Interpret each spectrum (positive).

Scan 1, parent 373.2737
79.054:67 [C6H7+]; 109.099:190; 117.069:72 [C9H9+]; 121.104:98; 123.116:164 [C9H15+]; 134.110:108 [C10H14+•]; 135.115:116; 159.119:82; 161.129:103; 163.145:80; 171.113:82; 173.131:87; 174.074:82; 175.106:80; 186.136:90; 201.163:149 [C15H21+]; 204.888:72; 211.146:90 [C16H19+]; 213.170:69; 215.179:267 [C16H23+]; 233.150:77; 243.175:77; 245.156:157; 253.195:74 [C19H25+]; 255.286:90; 261.185:159 [C17H25O2+]; 273.054:90; 277.197:80; 309.258:719 [C23H33+ (loss of CH2O2 + H2O)]; 318.157:67; 337.255:365; 355.225:131; 355.262:999 [C24H35O2+ (loss of H2O)]; 356.263:270; 357.272:87; 373.273:164 [C24H37O3+ (precursor)]
Interpretation: The ion is C24H37O3+. tR 6.5 min.

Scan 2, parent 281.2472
81.069:378 [C6H9+]; 83.084:202; 95.085:309 [C7H11+]; 97.064:70 [C6H9O+]; 97.100:441 [C7H13+]; 105.069:56 [C8H9+]; 107.083:209; 109.099:282; 111.115:110; 121.100:51; 123.117:351 [C9H15+]; 125.096:59 [C8H13O+]; 125.130:135; 133.103:86; 137.094:72; 141.127:999 [C9H17O+]; 142.130:140; 147.116:102 [C11H15+]; 149.131:49; 151.113:54; 161.129:45; 163.147:61 [C12H19+]; 165.126:46; 167.144:63 [C11H19O+]; 169.158:86 [C11H21O+]; 170.162:59; 175.147:123; 179.183:59; 189.159:68; 235.239:97; 245.225:155 [C18H29+ (loss of 2 H2O)]; 253.252:254 [C17H33O+ (loss of CO)]; 254.257:93; 263.236:199 [C18H31O+ (loss of H2O)]; 264.241:107; 281.245:252 [C18H33O2+ (precursor)]
Interpretation: The ion is C18H33O2+. tR 6.6 min.

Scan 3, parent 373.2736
81.070:69 [C6H9+]; 83.085:57 [C6H11+]; 93.069:44 [C7H9+]; 105.073:38; 107.085:87 [C8H11+]; 119.082:60; 135.119:63; 143.088:32; 145.101:51 [C11H13+]; 147.116:62 [C11H15+]; 171.120:33; 173.134:62; 176.150:32; 201.153:40; 209.128:39; 213.163:55 [C16H21+]; 215.182:200; 223.153:67; 227.183:63; 247.174:108; 273.192:47; 305.919:31; 309.257:426 [C23H33+ (loss of CH2O2 + H2O)]; 310.256:72; 311.254:34; 321.245:31; 337.216:44; 337.254:131 [C24H33O+ (loss of 2 H2O)]; 350.237:33; 355.263:999 [C24H35O2+ (loss of H2O)]; 356.221:56; 356.271:177 [C24H36O2+•]; 357.289:35
Interpretation: The ion is C24H37O3+. tR 6.5 min.

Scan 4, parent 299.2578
81.069:91 [C6H9+]; 83.085:84 [C6H11+]; 95.086:75 [C7H11+]; 97.101:95 [C7H13+]; 107.085:70 [C8H11+]; 109.100:54 [C8H13+]; 111.116:73 [C8H15+]; 121.102:21 [C9H13+]; 123.116:102 [C9H15+]; 125.096:22 [C8H13O+]; 125.133:48 [C9H17+]; 133.101:24 [C10H13+]; 137.094:21; 137.133:34 [C10H17+]; 139.148:26 [C10H19+]; 141.127:287 [C9H17O+]; 142.129:24; 147.116:24 [C11H15+]; 151.112:23 [C10H15O+]; 161.133:26 [C12H17+]; 163.147:22 [C12H19+]; 167.144:32; 169.157:21 [C11H21O+]; 179.142:31; 179.178:26 [C13H23+]; 181.158:25 [C12H21O+]; 193.160:33; 235.245:29; 245.225:157 [C18H29+ (loss of 3 H2O)]; 253.253:208 [C17H33O+ (loss of CH2O2)]; 254.254:40; 263.237:170 [C18H31O+ (loss of 2 H2O)]; 264.241:38; 281.247:170 [C18H33O2+ (loss of H2O)]; 282.250:27; 299.257:999 [C18H35O3+ (precursor)]
Interpretation: The ion is C18H35O3+. Likely class: Fatty Acyls. tR 6.6 min.

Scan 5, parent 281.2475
79.055:192 [C6H7+]; 81.069:409 [C6H9+]; 83.084:290; 91.058:50; 93.069:53 [C7H9+]; 95.085:235 [C7H11+]; 97.060:59; 97.100:210 [C7H13+]; 107.085:182 [C8H11+]; 109.103:104; 111.116:101 [C8H15+]; 121.100:59; 123.116:356 [C9H15+]; 125.135:59; 133.101:100 [C10H13+]; 135.116:63 [C10H15+]; 137.133:108 [C10H17+]; 141.097:51; 141.127:999 [C9H17O+]; 142.133:132; 147.118:97; 149.134:63; 151.114:95; 155.143:57 [C10H19O+]; 161.131:116; 163.145:61; 165.130:61; 169.156:79; 193.157:84 [C13H21O+ (loss of C5H12O)]; 235.241:85 [C17H31+ (loss of CH2O2)]; 245.227:101 [C18H29+ (loss of 2 H2O)]; 253.252:394 [C17H33O+ (loss of CO)]; 254.252:145; 263.239:66; 264.234:65; 281.246:220 [C18H33O2+ (precursor)]
Interpretation: The ion is C18H33O2+. tR 6.6 min.

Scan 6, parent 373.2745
91.054:69 [C7H7+]; 102.933:64; 123.115:54; 133.067:66; 133.102:96 [C10H13+]; 145.098:107; 147.116:221 [C11H15+]; 149.127:64; 157.080:52; 157.100:94; 159.117:122 [C12H15+]; 168.156:77; 173.093:56; 188.160:75; 191.097:96; 193.126:49; 195.017:60; 199.145:79; 211.148:109 [C16H19+]; 213.164:49 [C16H21+]; 215.181:186; 225.165:49; 229.159:56 [C16H21O+]; 231.166:49; 255.173:52 [C18H23O+]; 259.158:49; 261.184:169 [C17H25O2+]; 294.229:60; 309.258:590 [C23H33+ (loss of CH2O2 + H2O)]; 310.263:146; 319.239:118 [C24H31+ (loss of 3 H2O)]; 337.251:454 [C24H33O+ (loss of 2 H2O)]; 355.260:999 [C24H35O2+ (loss of H2O)]; 356.265:324; 362.259:62; 373.275:277 [C24H37O3+ (precursor)]
Interpretation: The ion is C24H37O3+. tR 6.5 min.

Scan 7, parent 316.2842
81.071:40; 83.087:95; 84.090:40; 97.102:83 [C7H13+]; 107.087:48; 109.101:55 [C8H13+]; 119.087:40; 123.116:73 [C9H15+]; 133.100:48 [C10H13+]; 141.127:231 [C9H17O+]; 142.124:47; 161.133:33; 169.159:56 [C11H21O+]; 245.230:37; 253.250:71 [C17H33O+ (loss of CH5NO2)]; 263.236:103 [C18H31O+ (loss of 2 H2O + NH3)]; 264.239:39; 281.246:94 [C18H33O2+ (loss of H2O + NH3)]; 299.258:999 [C18H35O3+ (loss of NH3)]; 300.262:273
Interpretation: Likely formula C18H34O3 ([M+NH4]+, ion C18H38NO3+). Likely class: Fatty Acyls. tR 6.6 min.
Structure candidates for C18H34O3 [M+NH4]+, most likely first: 10-Oxooctadecanoic acid, CCCCCCCCC(=O)CCCCCCCCC(=O)O (0.28) | FA 18:1+1O, CCCCCCCCC1OC1CCCCCCCC(=O)O (0.05) | none of these (0.67)

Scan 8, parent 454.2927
155.010:45 [C3H8O5P+]; 173.017:42; 177.108:37; 216.063:71 [C5H15NO6P+]; 282.278:122 [C18H36NO+]; 313.274:999 [C19H37O3+]; 314.276:260; 373.207:39; 393.243:83; 394.238:31; 436.281:171 [C21H43NO6P+ (loss of H2O)]; 437.288:93; 441.425:35; 451.226:35; 454.293:744 [C21H45NO7P+ (precursor)]
Interpretation: LPE 16:0, C21H44NO7P, [M+H]+; lysophosphatidylethanolamine by its class-specific fragments. tR 5.8 min.

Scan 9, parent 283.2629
81.069:193 [C6H9+]; 83.085:345 [C6H11+]; 85.100:490 [C6H13+]; 93.070:140 [C7H9+]; 95.085:259 [C7H11+]; 97.065:156 [C6H9O+]; 97.101:361 [C7H13+]; 107.086:130 [C8H11+]; 111.080:195 [C7H11O+]; 111.117:185 [C8H15+]; 115.075:129 [C6H11O2+]; 121.101:220 [C9H13+]; 123.116:160 [C9H15+]; 125.096:295 [C8H13O+]; 125.131:120 [C9H17+]; 129.091:237 [C7H13O2+]; 135.117:279 [C10H15+]; 139.110:364 [C9H15O+]; 143.105:156; 149.133:346 [C11H17+]; 153.127:347 [C10H17O+]; 157.121:145 [C9H17O2+]; 163.147:253; 167.144:225; 171.138:165 [C10H19O2+]; 177.163:194; 181.159:242 [C12H21O+]; 185.153:196 [C11H21O2+ (loss of C7H14)]; 191.179:144; 195.173:199 [C13H23O+ (loss of C5H12O)]; 209.190:181 [C14H25O+ (loss of C4H10O)]; 247.241:999 [C18H31+ (loss of 2 H2O)]; 248.247:144; 265.252:883 [C18H33O+ (loss of H2O)]; 266.254:204; 283.262:253 [C18H35O2+ (precursor)]
Interpretation: The ion is C18H35O2+. tR 6.4 min.

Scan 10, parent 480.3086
97.103:44; 98.983:38; 103.034:35; 107.084:38; 115.112:38; 121.105:50; 122.920:51; 124.014:34; 155.009:57 [C3H8O5P+]; 173.149:38; 213.045:45; 216.064:78; 216.127:31; 300.133:54; 308.299:173; 339.207:36; 339.288:999 [C21H39O3+]; 340.291:273; 341.292:35; 385.170:35; 395.178:31; 419.255:73 [C21H40O6P+ (loss of C2H7NO)]; 433.209:39; 435.302:32; 451.142:30; 457.211:31; 462.297:234 [C23H45NO6P+ (loss of H2O)]; 463.301:31; 480.312:953 [C23H47NO7P+ (precursor)]
Interpretation: Level 3: LPE 18:1 | C23H46NO7P | [M+H]+. The chain is known only by its carbons and double bonds. tR 5.9 min.

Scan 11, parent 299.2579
79.054:28 [C6H7+]; 81.070:101 [C6H9+]; 83.085:105 [C6H11+]; 95.085:55 [C7H11+]; 97.101:121 [C7H13+]; 107.085:51 [C8H11+]; 109.101:65 [C8H13+]; 111.116:68 [C8H15+]; 123.117:105 [C9H15+]; 125.132:52 [C9H17+]; 133.101:27 [C10H13+]; 135.117:28 [C10H15+]; 137.132:32 [C10H17+]; 141.127:368 [C9H17O+]; 142.129:31; 147.114:23; 149.132:24 [C11H17+]; 151.110:26; 161.131:24 [C12H17+]; 163.148:27 [C12H19+]; 165.127:45; 165.163:41 [C12H21+]; 179.143:35; 181.157:27; 193.158:28; 207.176:22; 235.242:33 [C17H31+ (loss of CH2O2 + H2O)]; 245.226:139 [C18H29+ (loss of 3 H2O)]; 246.228:24; 253.251:211 [C17H33O+ (loss of CH2O2)]; 254.256:35; 263.237:163 [C18H31O+ (loss of 2 H2O)]; 264.241:49; 281.246:209 [C18H33O2+ (loss of H2O)]; 282.248:34; 299.258:999 [C18H35O3+ (precursor)]
Interpretation: The ion is C18H35O3+. Likely class: Fatty Acyls. tR 6.6 min.

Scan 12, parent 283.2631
81.069:154 [C6H9+]; 83.086:379 [C6H11+]; 85.100:287; 93.070:155 [C7H9+]; 95.085:301 [C7H11+]; 97.064:121 [C6H9O+]; 97.101:425 [C7H13+]; 99.116:151 [C7H15+]; 109.101:220 [C8H13+]; 111.081:192 [C7H11O+]; 111.116:259 [C8H15+]; 121.100:199 [C9H13+]; 123.115:156; 125.096:326 [C8H13O+]; 135.115:465; 139.112:559 [C9H15O+]; 143.106:112 [C8H15O2+]; 149.132:337 [C11H17+]; 153.126:331; 157.123:179 [C9H17O2+]; 163.148:176; 167.142:483 [C11H19O+]; 171.137:149 [C10H19O2+]; 177.162:218; 181.159:231 [C12H21O+]; 191.180:192; 195.175:140; 199.170:120 [C12H23O2+ (loss of C6H12)]; 209.189:109 [C14H25O+ (loss of C4H10O)]; 213.184:138 [C13H25O2+ (loss of C5H10)]; 223.208:114; 247.241:849 [C18H31+ (loss of 2 H2O)]; 248.244:227; 265.253:999 [C18H33O+ (loss of H2O)]; 266.257:234; 283.264:170 [C18H35O2+ (precursor)]
Interpretation: The ion is C18H35O2+. tR 6.4 min.

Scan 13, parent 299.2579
79.054:35 [C6H7+]; 81.069:106 [C6H9+]; 83.085:107 [C6H11+]; 95.085:61 [C7H11+]; 97.100:102 [C7H13+]; 107.085:21 [C8H11+]; 109.100:32; 111.116:62 [C8H15+]; 123.116:106 [C9H15+]; 125.095:24 [C8H13O+]; 125.130:54; 133.102:24 [C10H13+]; 137.095:26 [C9H13O+]; 139.147:29; 141.089:21; 141.126:295 [C9H17O+]; 142.132:36; 151.151:23; 161.132:32 [C12H17+]; 163.149:32 [C12H19+]; 165.129:61; 167.145:20; 175.148:21; 179.142:33; 179.179:30 [C13H23+]; 193.156:32; 197.152:29 [C12H21O2+]; 199.169:22 [C12H23O2+]; 235.241:25 [C17H31+ (loss of CH2O2 + H2O)]; 245.227:131 [C18H29+ (loss of 3 H2O)]; 253.253:194 [C17H33O+ (loss of CH2O2)]; 254.256:41; 263.235:124 [C18H31O+ (loss of 2 H2O)]; 281.247:179 [C18H33O2+ (loss of H2O)]; 282.256:25; 299.256:999 [C18H35O3+ (precursor)]
Interpretation: The ion is C18H35O3+. tR 6.6 min.

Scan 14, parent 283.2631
81.070:130 [C6H9+]; 83.085:297 [C6H11+]; 85.101:289 [C6H13+]; 95.085:160 [C7H11+]; 97.065:185 [C6H9O+]; 97.101:280 [C7H13+]; 107.085:157 [C8H11+]; 109.101:177 [C8H13+]; 111.080:183 [C7H11O+]; 111.115:121; 113.133:102 [C8H17+]; 115.074:147 [C6H11O2+]; 121.101:312 [C9H13+]; 123.117:146 [C9H15+]; 125.097:290 [C8H13O+]; 125.132:102 [C9H17+]; 129.090:151 [C7H13O2+]; 135.116:336 [C10H15+]; 139.111:270 [C9H15O+]; 143.107:125 [C8H15O2+]; 149.132:307 [C11H17+]; 153.128:284 [C10H17O+]; 163.149:237; 167.142:240 [C11H19O+]; 171.137:126 [C10H19O2+]; 177.163:189; 181.157:270 [C12H21O+]; 185.154:112 [C11H21O2+ (loss of C7H14)]; 191.179:115; 195.172:162; 209.189:122 [C14H25O+ (loss of C4H10O)]; 247.242:836 [C18H31+ (loss of 2 H2O)]; 248.246:149; 265.253:999 [C18H33O+ (loss of H2O)]; 266.257:239; 283.263:205 [C18H35O2+ (precursor)]
Interpretation: The ion is C18H35O2+. tR 6.4 min.

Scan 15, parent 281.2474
79.054:82 [C6H7+]; 81.070:148 [C6H9+]; 83.086:239 [C6H11+]; 85.064:50 [C5H9O+]; 85.101:47 [C6H13+]; 91.052:55; 95.084:152; 97.101:216 [C7H13+]; 105.068:55; 107.085:110 [C8H11+]; 109.100:168 [C8H13+]; 111.115:97; 119.085:61 [C9H11+]; 123.116:276 [C9H15+]; 125.135:56; 133.101:97 [C10H13+]; 135.118:107; 137.131:65; 141.127:999 [C9H17O+]; 142.130:72; 147.114:49; 161.134:71; 163.149:104 [C12H19+]; 165.167:54; 167.145:50; 169.158:52 [C11H21O+]; 177.152:50; 181.161:55; 187.127:52; 189.167:86; 193.161:68; 235.241:126 [C17H31+ (loss of CH2O2)]; 245.225:225 [C18H29+ (loss of 2 H2O)]; 253.252:400 [C17H33O+ (loss of CO)]; 263.234:201; 281.247:290 [C18H33O2+ (precursor)]
Interpretation: The ion is C18H33O2+. tR 6.6 min.

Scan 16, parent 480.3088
173.125:30; 216.062:33; 308.296:77 [C20H38NO+]; 309.295:53; 321.277:54 [C21H37O2+]; 339.288:999 [C21H39O3+]; 340.291:169; 341.301:40; 419.256:92 [C21H40O6P+ (loss of C2H7NO)]; 462.300:167; 463.304:53; 480.308:633 [C23H47NO7P+ (precursor)]
Interpretation: Level 3: LPE 18:1 | C23H46NO7P | [M+H]+. The chain is known only by its carbons and double bonds. tR 5.9 min.

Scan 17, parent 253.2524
81.070:171 [C6H9+]; 83.086:90 [C6H11+]; 95.083:83; 97.101:139 [C7H13+]; 98.107:46; 99.116:32 [C7H15+]; 110.105:34; 111.119:92; 113.096:46 [C7H13O+]; 113.134:37; 123.116:66 [C9H15+]; 125.132:63 [C9H17+]; 141.128:607 [C9H17O+]; 142.121:46; 151.149:40 [C11H19+]; 165.158:41; 169.153:34; 177.125:41; 179.179:32 [C13H23+ (loss of C4H10O)]; 180.996:32; 234.175:31; 235.244:107; 253.254:999 [C17H33O+ (precursor)]
Interpretation: The ion is C17H33O+. tR 6.6 min.

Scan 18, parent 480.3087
133.087:37; 149.131:36; 177.111:45 [C8H17O4+]; 216.063:170 [C5H15NO6P+]; 308.297:59; 339.222:54; 339.289:999 [C21H39O3+]; 340.292:151; 413.138:33; 419.257:78 [C21H40O6P+ (loss of C2H7NO)]; 454.173:33; 462.296:267 [C23H45NO6P+ (loss of H2O)]; 463.291:34; 463.318:36; 467.364:100; 480.305:774 [C23H47NO7P+ (precursor)]
Interpretation: lysophosphatidylethanolamine; LPE 18:1; C23H46NO7P; [M+H]+. tR 5.9 min.

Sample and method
Sample origin: Homo sapiens
Acquired on: maXis
Study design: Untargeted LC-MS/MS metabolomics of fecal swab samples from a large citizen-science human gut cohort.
Clinical group: healthy
Extract: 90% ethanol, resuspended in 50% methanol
Material: feces
Project: AmericanGut3K dataset
Repository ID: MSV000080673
